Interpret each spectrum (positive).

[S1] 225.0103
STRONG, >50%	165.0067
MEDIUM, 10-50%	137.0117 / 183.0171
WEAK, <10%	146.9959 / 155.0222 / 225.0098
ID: Ion formula probably C7H10KN2O2S+. Retention time: 20 s.

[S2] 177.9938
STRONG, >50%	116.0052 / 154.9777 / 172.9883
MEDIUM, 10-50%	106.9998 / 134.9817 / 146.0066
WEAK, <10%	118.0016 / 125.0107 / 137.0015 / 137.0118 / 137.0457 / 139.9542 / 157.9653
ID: No annotation. Retention time: 21 s.

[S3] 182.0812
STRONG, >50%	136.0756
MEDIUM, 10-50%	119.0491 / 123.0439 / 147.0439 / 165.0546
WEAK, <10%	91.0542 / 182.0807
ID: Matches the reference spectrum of Tyrosine. Formula C9H11NO3, ion [M+H]+, structure c1cc(O)ccc1CC(N)C(=O)O. A positional isomer or stereoisomer could give the same spectrum. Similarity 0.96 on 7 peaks. Retention time: 22 s.

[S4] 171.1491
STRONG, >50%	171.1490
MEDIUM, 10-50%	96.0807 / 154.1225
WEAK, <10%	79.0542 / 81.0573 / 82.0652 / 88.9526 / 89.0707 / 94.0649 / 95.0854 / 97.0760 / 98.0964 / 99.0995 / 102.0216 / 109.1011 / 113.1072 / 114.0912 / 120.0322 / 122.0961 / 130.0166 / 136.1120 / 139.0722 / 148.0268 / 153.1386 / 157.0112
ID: Ion C9H19N2O+, likely [M+H]+ of C9H18N2O; structure open. Retention time: 22 s.

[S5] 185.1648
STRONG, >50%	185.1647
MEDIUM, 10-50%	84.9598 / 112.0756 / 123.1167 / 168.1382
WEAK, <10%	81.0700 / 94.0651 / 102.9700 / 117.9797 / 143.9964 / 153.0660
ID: Composition C10H21N2O+; not identified further. Retention time: 23 s.

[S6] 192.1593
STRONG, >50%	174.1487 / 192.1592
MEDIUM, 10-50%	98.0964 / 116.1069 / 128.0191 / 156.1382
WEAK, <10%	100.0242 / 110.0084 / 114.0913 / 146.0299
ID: [M+H]+ of C9H21NO3: Triisopropanolamine, CC(O)CN(CC(C)O)CC(C)O. Likely class: Organonitrogen compounds. Retention time: 23 s.
Ranked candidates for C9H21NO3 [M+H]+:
- 0.91 Triisopropanolamine, CC(O)CN(CC(C)O)CC(C)O
- 0.09 not listed

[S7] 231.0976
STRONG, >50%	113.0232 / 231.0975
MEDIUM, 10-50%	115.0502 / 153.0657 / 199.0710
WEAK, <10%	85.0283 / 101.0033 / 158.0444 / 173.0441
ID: Composition C9H15N2O5+; not identified further. Retention time: 23 s.

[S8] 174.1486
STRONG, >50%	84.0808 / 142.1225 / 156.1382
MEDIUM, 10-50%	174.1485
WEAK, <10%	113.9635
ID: Composition C9H20NO2+; not identified further. Retention time: 23 s.

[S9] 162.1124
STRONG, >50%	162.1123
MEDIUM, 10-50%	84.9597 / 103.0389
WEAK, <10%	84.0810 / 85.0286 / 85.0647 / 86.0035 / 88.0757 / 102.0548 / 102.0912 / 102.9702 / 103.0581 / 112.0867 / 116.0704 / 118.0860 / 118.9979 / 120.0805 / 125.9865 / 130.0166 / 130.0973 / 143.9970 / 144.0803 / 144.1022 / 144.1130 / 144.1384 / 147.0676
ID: Composition C7H16NO3+; not identified further. Retention time: 24 s.

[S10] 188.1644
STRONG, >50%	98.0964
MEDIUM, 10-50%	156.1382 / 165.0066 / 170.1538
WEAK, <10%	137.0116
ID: Composition C10H22NO2+; not identified further. Retention time: 25 s.

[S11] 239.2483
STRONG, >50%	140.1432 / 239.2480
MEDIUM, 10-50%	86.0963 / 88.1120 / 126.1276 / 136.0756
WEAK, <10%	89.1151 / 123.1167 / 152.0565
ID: Ion C15H31N2+, likely [M+H]+ of C15H30N2; structure open. Retention time: 26 s.

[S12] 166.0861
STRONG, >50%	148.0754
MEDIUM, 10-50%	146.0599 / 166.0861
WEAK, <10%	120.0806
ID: Composition C9H12NO2+; not identified further. Retention time: 27 s.

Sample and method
Sample origin: Tunicata
MS platform: 6545 Q-TOF LC/MS
Preparation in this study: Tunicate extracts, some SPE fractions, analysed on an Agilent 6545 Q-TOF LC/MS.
Sample: method: Agilent 6545 Q-TOF LC/MS; material: tunicate
Dataset: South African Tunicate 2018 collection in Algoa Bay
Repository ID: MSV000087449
